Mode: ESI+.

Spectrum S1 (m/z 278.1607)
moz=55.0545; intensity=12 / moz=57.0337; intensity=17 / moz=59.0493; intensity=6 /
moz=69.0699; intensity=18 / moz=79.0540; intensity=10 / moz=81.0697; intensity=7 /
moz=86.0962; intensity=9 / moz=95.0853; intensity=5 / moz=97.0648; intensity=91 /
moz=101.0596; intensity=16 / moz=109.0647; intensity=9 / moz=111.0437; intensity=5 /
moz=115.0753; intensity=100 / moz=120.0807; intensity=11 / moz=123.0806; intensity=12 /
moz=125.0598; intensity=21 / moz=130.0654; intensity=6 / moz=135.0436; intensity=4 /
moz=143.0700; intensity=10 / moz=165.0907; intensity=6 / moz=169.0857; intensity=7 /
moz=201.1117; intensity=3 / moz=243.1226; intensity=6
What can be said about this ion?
Ion C12H24NO6+, likely [M+NH4]+ of C12H20O6; structure open. Confidence 0.91. Retention time: 4.1 min.
Annotated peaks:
243.1226 C12H19O5+
169.0857 C9H13O3+
165.0907 C10H13O2+
143.0700 C7H11O3+
135.0436 C8H7O2+
125.0598 C7H9O2+
123.0806 C8H11O+
115.0753 C6H11O2+
111.0437 C6H7O2+
109.0647 C7H9O+
101.0596 C5H9O2+
97.0648 C6H9O+
95.0853 C7H11+
81.0697 C6H9+
79.0540 C6H7+
69.0699 C5H9+
59.0493 C3H7O+
57.0337 C3H5O+
55.0545 C4H7+

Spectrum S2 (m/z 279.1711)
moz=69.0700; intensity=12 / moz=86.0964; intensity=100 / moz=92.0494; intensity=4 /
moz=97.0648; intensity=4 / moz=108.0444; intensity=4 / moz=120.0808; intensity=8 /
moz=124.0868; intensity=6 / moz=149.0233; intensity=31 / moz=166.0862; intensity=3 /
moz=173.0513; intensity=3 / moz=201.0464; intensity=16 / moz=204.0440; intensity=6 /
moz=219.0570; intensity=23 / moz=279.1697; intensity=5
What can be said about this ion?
Ion C15H23N2O3+, likely [M+H]+ of C15H22N2O3; structure open. Class: Carboxylic acids and derivatives. Confidence 0.96. Retention time: 4.0 min.
Chance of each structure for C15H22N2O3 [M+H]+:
H-Leu-Phe-OH, CC(C)CC(N)C(=O)NC(Cc1ccccc1)C(=O)O (0.16)
H-Ile-Phe, CCC(C)C(N)C(=O)NC(Cc1ccccc1)C(=O)O (0.11)
none of these (0.73)
Annotated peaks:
279.1697 C15H23N2O3+ (precursor)
149.0233 C8H5O3+
120.0808 C8H10N+
108.0444 C6H6NO+
92.0494 C6H6N+
86.0964 C5H12N+
69.0700 C5H9+

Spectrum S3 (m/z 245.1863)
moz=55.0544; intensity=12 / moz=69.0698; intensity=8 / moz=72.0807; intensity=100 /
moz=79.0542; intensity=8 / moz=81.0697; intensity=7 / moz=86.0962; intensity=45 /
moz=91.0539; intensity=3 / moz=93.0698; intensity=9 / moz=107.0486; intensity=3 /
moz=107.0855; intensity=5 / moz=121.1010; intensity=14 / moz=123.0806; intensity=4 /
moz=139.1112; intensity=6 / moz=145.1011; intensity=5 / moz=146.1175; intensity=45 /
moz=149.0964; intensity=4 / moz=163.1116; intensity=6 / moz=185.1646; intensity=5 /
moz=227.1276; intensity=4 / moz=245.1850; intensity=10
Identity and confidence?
Ion C12H25N2O3+, likely [M+H]+ of C12H24N2O3; structure open. Class: Carboxylic acids and derivatives. Confidence 0.99. Retention time: 4.2 min.
Annotated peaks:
245.1850 C12H25N2O3+ (precursor)
185.1646 C10H21N2O+
163.1116 C11H15O+
146.1175 C7H16NO2+
145.1011 C11H13+
139.1112 C9H15O+
121.1010 C9H13+
107.0855 C8H11+
93.0698 C7H9+
86.0962 C5H12N+
81.0697 C6H9+
79.0542 C6H7+
72.0807 C4H10N+
69.0698 C5H9+
55.0544 C4H7+

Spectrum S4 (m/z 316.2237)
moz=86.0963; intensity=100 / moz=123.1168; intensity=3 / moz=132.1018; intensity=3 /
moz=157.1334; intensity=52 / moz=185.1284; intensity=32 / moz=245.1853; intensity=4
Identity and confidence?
Ion C15H30N3O4+, likely [M+H]+ of C15H29N3O4; structure open. Confidence 0.98. Retention time: 4.2 min.
Chance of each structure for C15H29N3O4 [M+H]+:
Ala-Ile-Ile, CCC(C)C(NC(=O)C(NC(=O)C(C)N)C(C)CC)C(=O)O (0.08)
Ala-Ile-Leu, CCC(C)C(NC(=O)C(C)N)C(=O)NC(CC(C)C)C(=O)O (0.06)
Ala-Leu-Ile, CCC(C)C(NC(=O)C(CC(C)C)NC(=O)C(C)N)C(=O)O (0.05)
Ala-Leu-Leu, CC(C)CC(NC(=O)C(CC(C)C)NC(=O)C(C)N)C(=O)O (0.03)
none of these (0.78)
Annotated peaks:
245.1853 C12H25N2O3+
185.1284 C9H17N2O2+
157.1334 C8H17N2O+
86.0963 C5H12N+

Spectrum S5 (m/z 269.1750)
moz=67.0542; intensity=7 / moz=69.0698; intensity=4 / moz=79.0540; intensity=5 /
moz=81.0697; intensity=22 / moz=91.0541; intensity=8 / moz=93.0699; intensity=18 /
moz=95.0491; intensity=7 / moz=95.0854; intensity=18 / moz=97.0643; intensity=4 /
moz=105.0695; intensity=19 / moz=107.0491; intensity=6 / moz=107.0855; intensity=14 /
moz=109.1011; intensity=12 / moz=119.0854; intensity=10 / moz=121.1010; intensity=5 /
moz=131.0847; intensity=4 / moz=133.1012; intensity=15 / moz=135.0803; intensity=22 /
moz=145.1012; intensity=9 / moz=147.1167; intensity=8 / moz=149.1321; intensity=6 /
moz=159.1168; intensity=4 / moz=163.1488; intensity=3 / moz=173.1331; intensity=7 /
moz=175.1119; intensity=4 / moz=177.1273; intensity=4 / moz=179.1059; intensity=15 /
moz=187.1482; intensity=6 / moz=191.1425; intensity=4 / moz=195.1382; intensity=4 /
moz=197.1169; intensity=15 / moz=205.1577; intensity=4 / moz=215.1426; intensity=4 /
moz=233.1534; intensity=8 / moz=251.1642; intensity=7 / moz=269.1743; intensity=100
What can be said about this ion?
Ion formula C15H25O4+; adduct and structure open. Confidence 1.00. Retention time: 4.2 min.
Chance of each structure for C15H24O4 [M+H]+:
CC1CCC2C(C)COC3OC4(C)CCC1C32OO4 (0.07)
Deoxydihydro-artemisinin, CC1CCC2C(C)C(O)OC3OC4(C)CCC1C32O4 (0.06)
none of these (0.87)
Annotated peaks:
269.1743 C15H25O4+ (precursor)
251.1642 C15H23O3+
233.1534 C15H21O2+
215.1426 C15H19O+
205.1577 C14H21O+
197.1169 C11H17O3+
195.1382 C12H19O2+
191.1425 C13H19O+
187.1482 C14H19+
179.1059 C11H15O2+
177.1273 C12H17O+
175.1119 C12H15O+
173.1331 C13H17+
163.1488 C12H19+
159.1168 C12H15+
149.1321 C11H17+
147.1167 C11H15+
145.1012 C11H13+
135.0803 C9H11O+
133.1012 C10H13+
131.0847 C10H11+
121.1010 C9H13+
119.0854 C9H11+
109.1011 C8H13+
107.0855 C8H11+
107.0491 C7H7O+
105.0695 C8H9+
97.0643 C6H9O+
95.0854 C7H11+
95.0491 C6H7O+
93.0699 C7H9+
91.0541 C7H7+
81.0697 C6H9+
79.0540 C6H7+
69.0698 C5H9+
67.0542 C5H7+

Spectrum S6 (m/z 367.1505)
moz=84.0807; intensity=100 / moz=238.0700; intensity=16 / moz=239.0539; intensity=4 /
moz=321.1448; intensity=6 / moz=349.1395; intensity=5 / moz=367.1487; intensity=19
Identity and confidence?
Ion formula C17H23N2O7+; adduct and structure open. Class: Carboxylic acids and derivatives. Confidence 0.99. Retention time: 4.1 min.
Annotated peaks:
367.1487 C17H23N2O7+ (precursor)
349.1395 C17H21N2O6+
321.1448 C16H21N2O5+
238.0700 C11H12NO5+
84.0807 C5H10N+

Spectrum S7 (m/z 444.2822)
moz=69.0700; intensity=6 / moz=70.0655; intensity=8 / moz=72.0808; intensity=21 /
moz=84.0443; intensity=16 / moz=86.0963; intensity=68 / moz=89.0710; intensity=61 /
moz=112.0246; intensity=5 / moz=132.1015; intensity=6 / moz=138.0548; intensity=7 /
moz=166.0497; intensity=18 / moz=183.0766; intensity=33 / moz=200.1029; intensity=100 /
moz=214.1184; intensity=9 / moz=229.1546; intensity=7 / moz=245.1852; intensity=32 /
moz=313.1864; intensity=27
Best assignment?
Ion C20H38N5O6+, likely [M+H]+ of C20H37N5O6; structure open. Confidence 0.99. Retention time: 4.0 min.
Chance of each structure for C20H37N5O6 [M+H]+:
CC(C)CC(NC(=O)C(CC(C)C)NC(=O)C(CCC(N)=O)NC(=O)C(C)N)C(=O)O (in silico) (0.07)
CCC(C)C(NC(=O)C(CC(C)C)NC(=O)C(CCC(N)=O)NC(=O)C(C)N)C(=O)O (in silico) (0.03)
none of these (0.90)
Annotated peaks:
313.1864 C14H25N4O4+
245.1852 C12H25N2O3+
229.1546 C11H21N2O3+
214.1184 C9H16N3O3+
200.1029 C8H14N3O3+
183.0766 C8H11N2O3+
166.0497 C8H8NO3+
138.0548 C7H8NO2+
132.1015 C6H14NO2+
89.0710 C3H9N2O+
86.0963 C5H12N+
84.0443 C4H6NO+
72.0808 C4H10N+
70.0655 C4H8N+
69.0700 C5H9+

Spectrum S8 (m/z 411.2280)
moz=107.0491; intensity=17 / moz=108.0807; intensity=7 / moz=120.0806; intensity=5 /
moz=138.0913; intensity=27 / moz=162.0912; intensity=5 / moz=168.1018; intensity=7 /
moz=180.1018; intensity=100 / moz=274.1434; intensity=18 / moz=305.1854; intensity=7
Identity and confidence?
Ion C24H31N2O4+, likely [M+H]+ of C24H30N2O4; structure open. Confidence 0.89. Retention time: 4.3 min.
Annotated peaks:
305.1854 C17H25N2O3+
274.1434 C16H20NO3+
180.1018 C10H14NO2+
168.1018 C9H14NO2+
162.0912 C10H12NO+
138.0913 C8H12NO+
120.0806 C8H10N+
108.0807 C7H10N+
107.0491 C7H7O+

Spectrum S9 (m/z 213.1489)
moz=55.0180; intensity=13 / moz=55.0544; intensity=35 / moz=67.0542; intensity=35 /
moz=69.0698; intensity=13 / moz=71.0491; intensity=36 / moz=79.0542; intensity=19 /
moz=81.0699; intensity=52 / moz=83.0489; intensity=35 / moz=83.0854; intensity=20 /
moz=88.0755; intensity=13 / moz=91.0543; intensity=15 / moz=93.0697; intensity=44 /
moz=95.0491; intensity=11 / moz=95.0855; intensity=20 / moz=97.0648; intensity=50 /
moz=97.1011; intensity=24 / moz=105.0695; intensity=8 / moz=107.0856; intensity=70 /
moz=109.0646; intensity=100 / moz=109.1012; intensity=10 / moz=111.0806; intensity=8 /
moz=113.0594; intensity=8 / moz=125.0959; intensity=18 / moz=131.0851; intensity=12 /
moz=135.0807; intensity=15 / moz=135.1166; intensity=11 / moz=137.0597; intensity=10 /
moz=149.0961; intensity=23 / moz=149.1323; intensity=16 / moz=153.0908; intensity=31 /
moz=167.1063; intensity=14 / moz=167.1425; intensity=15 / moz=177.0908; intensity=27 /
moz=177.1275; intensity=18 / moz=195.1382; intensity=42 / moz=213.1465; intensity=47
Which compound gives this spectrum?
Ion formula C12H21O3+; adduct and structure open. Possibly formed in the source. Confidence 1.00. Retention time: 4.1 min.
Annotated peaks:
213.1465 C12H21O3+ (precursor)
195.1382 C12H19O2+
177.1275 C12H17O+
167.1425 C11H19O+
167.1063 C10H15O2+
153.0908 C9H13O2+
149.1323 C11H17+
149.0961 C10H13O+
135.1166 C10H15+
135.0807 C9H11O+
131.0851 C10H11+
125.0959 C8H13O+
113.0594 C6H9O2+
111.0806 C7H11O+
109.1012 C8H13+
109.0646 C7H9O+
107.0856 C8H11+
105.0695 C8H9+
97.1011 C7H13+
97.0648 C6H9O+
95.0855 C7H11+
95.0491 C6H7O+
93.0697 C7H9+
91.0543 C7H7+
83.0854 C6H11+
83.0489 C5H7O+
81.0699 C6H9+
79.0542 C6H7+
71.0491 C4H7O+
69.0698 C5H9+
67.0542 C5H7+
55.0544 C4H7+
55.0180 C3H3O+

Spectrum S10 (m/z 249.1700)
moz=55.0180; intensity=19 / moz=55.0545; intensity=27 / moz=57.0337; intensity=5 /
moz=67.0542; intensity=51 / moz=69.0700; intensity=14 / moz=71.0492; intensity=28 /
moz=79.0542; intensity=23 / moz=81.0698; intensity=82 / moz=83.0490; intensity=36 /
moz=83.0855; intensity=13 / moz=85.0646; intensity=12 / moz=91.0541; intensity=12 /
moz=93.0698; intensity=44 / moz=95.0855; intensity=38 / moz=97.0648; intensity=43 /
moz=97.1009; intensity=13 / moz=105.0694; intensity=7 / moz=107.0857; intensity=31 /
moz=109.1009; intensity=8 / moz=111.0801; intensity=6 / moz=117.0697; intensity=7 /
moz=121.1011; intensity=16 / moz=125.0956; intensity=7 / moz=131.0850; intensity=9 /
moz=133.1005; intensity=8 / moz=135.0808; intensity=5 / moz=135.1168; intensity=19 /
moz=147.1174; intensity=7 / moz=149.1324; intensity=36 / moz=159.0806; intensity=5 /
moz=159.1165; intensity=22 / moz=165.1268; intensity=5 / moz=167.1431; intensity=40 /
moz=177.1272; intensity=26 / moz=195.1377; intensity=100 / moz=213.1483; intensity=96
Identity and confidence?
Ion C12H25O5+, likely [M+H]+ of C12H24O5; structure open. Confidence 1.00. Retention time: 4.1 min.
Chance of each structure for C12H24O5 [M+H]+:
O=C(O)CCCCCCCCC(O)C(O)CO (in silico) (0.09)
O=C(O)CCCCCCCC(O)C(O)CCO (in silico) (0.03)
none of these (0.88)
Annotated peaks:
213.1483 C12H21O3+
195.1377 C12H19O2+
177.1272 C12H17O+
167.1431 C11H19O+
165.1268 C11H17O+
159.1165 C12H15+
149.1324 C11H17+
147.1174 C11H15+
135.1168 C10H15+
135.0808 C9H11O+
133.1005 C10H13+
131.0850 C10H11+
125.0956 C8H13O+
121.1011 C9H13+
117.0697 C9H9+
111.0801 C7H11O+
109.1009 C8H13+
107.0857 C8H11+
105.0694 C8H9+
97.1009 C7H13+
97.0648 C6H9O+
95.0855 C7H11+
93.0698 C7H9+
91.0541 C7H7+
85.0646 C5H9O+
83.0855 C6H11+
83.0490 C5H7O+
81.0698 C6H9+
79.0542 C6H7+
71.0492 C4H7O+
69.0700 C5H9+
67.0542 C5H7+
57.0337 C3H5O+
55.0545 C4H7+
55.0180 C3H3O+

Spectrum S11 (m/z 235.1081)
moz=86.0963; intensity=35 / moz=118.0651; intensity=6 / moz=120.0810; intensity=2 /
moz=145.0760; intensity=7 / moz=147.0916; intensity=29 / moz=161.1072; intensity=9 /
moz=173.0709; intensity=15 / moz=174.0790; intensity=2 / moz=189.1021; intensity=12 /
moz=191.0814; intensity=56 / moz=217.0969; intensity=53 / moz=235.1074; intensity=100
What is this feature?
Ion formula C12H15N2O3+; adduct and structure open. Confidence 1.00. Retention time: 4.3 min.
Annotated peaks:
235.1074 C12H15N2O3+ (precursor)
217.0969 C12H13N2O2+
191.0814 C10H11N2O2+
189.1021 C11H13N2O+
173.0709 C10H9N2O+
161.1072 C10H13N2+
147.0916 C9H11N2+
145.0760 C9H9N2+
118.0651 C8H8N+

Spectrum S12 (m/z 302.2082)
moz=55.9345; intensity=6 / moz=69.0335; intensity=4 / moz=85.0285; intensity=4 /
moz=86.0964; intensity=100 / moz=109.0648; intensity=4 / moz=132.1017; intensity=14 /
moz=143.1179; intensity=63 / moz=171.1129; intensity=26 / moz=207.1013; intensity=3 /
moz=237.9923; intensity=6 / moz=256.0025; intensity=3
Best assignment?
Ion C14H28N3O4+, likely [M+H]+ of C14H27N3O4; structure open. Confidence 0.96. Retention time: 4.2 min.
Chance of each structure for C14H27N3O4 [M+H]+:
Gly-Ile-Ile, CCC(C)C(NC(=O)C(NC(=O)CN)C(C)CC)C(=O)O (0.17)
Gly-Leu-Ile, CCC(C)C(NC(=O)C(CC(C)C)NC(=O)CN)C(=O)O (0.05)
Gly-Ile-Leu, CCC(C)C(NC(=O)CN)C(=O)NC(CC(C)C)C(=O)O (0.04)
none of these (0.74)
Annotated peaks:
171.1129 C8H15N2O2+
143.1179 C7H15N2O+
132.1017 C6H14NO2+
86.0964 C5H12N+
85.0285 C4H5O2+

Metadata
Organism or sample type: Mus musculus
Mass spectrometer: Q Exactive
Title: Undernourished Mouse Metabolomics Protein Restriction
